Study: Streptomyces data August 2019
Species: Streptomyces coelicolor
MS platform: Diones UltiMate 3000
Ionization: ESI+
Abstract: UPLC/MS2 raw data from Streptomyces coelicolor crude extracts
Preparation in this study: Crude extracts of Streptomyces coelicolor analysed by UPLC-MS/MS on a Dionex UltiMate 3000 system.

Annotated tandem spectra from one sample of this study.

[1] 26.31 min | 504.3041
429.4240, int 5
281.2598, int 5
228.0861, int 6
186.9071, int 6
177.1149, int 7
133.0866, int 38 C6H13O3+
112.8798, int 5
89.0604, int 67 C4H9O2+
73.0293, int 100 C3H5O2+
57.9970, int 4
Interpretation: Likely formula C21H42O12 ([M+NH4]+, ion C21H46NO12+).

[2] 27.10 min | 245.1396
245.1384, int 92 C12H21O5+ precursor
227.1273, int 45
181.1223, int 30
163.1113, int 53
139.1117, int 73 C9H15O+
135.1171, int 36 C10H15+
121.1015, int 100 C9H13+
111.1174, int 10 C8H15+
95.0864, int 11 C7H11+
93.0706, int 11 C7H9+
Interpretation: Likely formula C12H20O5 ([M+H]+, ion C12H21O5+).
Structure candidates for C12H20O5 [M+H]+, most likely first: Pandangolide 1a, CC1CCCCCC(O)C(=O)C(O)CC(=O)O1: 9%; 6-[5-(carboxymethyl)oxolan-2-yl]hexanoic acid, O=C(O)CCCCCC1CCC(CC(=O)O)O1: 5%; O=C(O)CCCCCCCC1OC(=O)CC1O: 3%; none of these: 83%

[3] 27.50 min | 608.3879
177.1129, int 6 C8H17O4+ (*CCOCCOCCOCCO)
133.0863, int 55 C6H13O3+ (*CCOCCOCCO)
89.0605, int 100 C4H9O2+ (*CCOCCO)
87.0452, int 15 C4H7O2+
Interpretation: Best structure, with high confidence: HO-PEG13-OH, OCCOCCOCCOCCOCCOCCOCCOCCOCCOCCOCCOCCOCCO (C26H54O14, [M+NH4]+).
Structure candidates for C26H54O14 [M+NH4]+, most likely first: HO-PEG13-OH, OCCOCCOCCOCCOCCOCCOCCOCCOCCOCCOCCOCCOCCO: 97%; none of these: 3%

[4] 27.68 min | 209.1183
173.0961, int 46
145.1012, int 49 C11H13+ (CH2O2 + H2O lost)
135.1171, int 36 C10H15+ (C2H2O3 lost)
121.1013, int 63 C9H13+ (C3H4O3 lost)
107.0498, int 49 C7H7O+
93.0704, int 37 C7H9+
81.0707, int 49 C6H9+
81.0344, int 100 C5H5O+
79.0550, int 44 C6H7+
67.0553, int 65 C5H7+
Interpretation: Ion formula C12H17O3+; adduct and structure open.

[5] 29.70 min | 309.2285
223.0801, int 4
117.0913, int 19 C6H13O2+
59.0502, int 100 C3H7O+
57.0346, int 6 C3H5O+
52.0485, int 4
Interpretation: Likely formula C15H32O6 ([M+H]+, ion C15H33O6+).
Structure candidates for C15H32O6 [M+H]+, most likely first: PPG (5), CC(O)COC(C)COC(C)COC(C)COC(C)CO: 28%; CC(O)COCC(C)OC(C)COCC(C)OC(C)CO: 8%; CC(O)COC(C)COCC(C)OCC(C)OCC(C)O: 4%; OCCCOCCCOCCCOCCCOCCCO: 3%; none of these: 57%

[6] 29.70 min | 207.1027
207.1020, int 74 C12H15O3+ precursor
179.1068, int 100 C11H15O2+ (CO lost)
163.1120, int 39 C11H15O+ (CO2 lost)
161.0964, int 13 C11H13O+ (CH2O2 lost)
155.9782, int 7
135.1171, int 10 C10H15+ (C2O3 lost)
133.1012, int 63 C10H13+ (C2H2O3 lost)
121.1019, int 6 C9H13+ (C3H2O3 lost)
119.0861, int 67 C9H11+ (C3H4O3 lost)
116.9668, int 7
Interpretation: Ion formula C12H15O3+; adduct and structure open.

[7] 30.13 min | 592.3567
402.4745, int 6
237.8198, int 6
133.0865, int 34 C6H13O3+
89.0605, int 66 C4H9O2+
76.1110, int 5
73.0293, int 100 C3H5O2+
53.0363, int 6
Interpretation: Likely formula C25H50O14 ([M+NH4]+, ion C25H54NO14+). Class: Carboxylic acids and derivatives.
Structure candidates for C25H50O14 [M+NH4]+, most likely first: O=COCCOCCOCCOCCOCCOCCOCCOCCOCCOCCOCCOCCO (in silico): 19%; COC(=O)COCCOCCOCCOCCOCCOCCOCCOCCOCCOCCOCCO: 5%; O=C(O)CCOCCOCCOCCOCCOCCOCCOCCOCCOCCOCCOCCO: 4%; none of these: 72%

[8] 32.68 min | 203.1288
203.1279, int 49 C10H19O4+ precursor
139.1119, int 100 C9H15O+ (CH2O2 + H2O lost)
121.1016, int 58 C9H13+ (CH6O4 lost)
111.1173, int 12 C8H15+ (C2H4O4 lost)
97.1019, int 18 C7H13+
97.0655, int 12 C6H9O+
95.0862, int 12 C7H11+
93.0705, int 12 C7H9+
81.0707, int 25 C6H9+
69.0709, int 20 C5H9+
Interpretation: C10H18O4, seen as [M+H]+. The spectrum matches Sebacic acid, O=C(O)CCCCCCCCC(=O)O (MSI level 2). A positional isomer or stereoisomer could give the same spectrum.
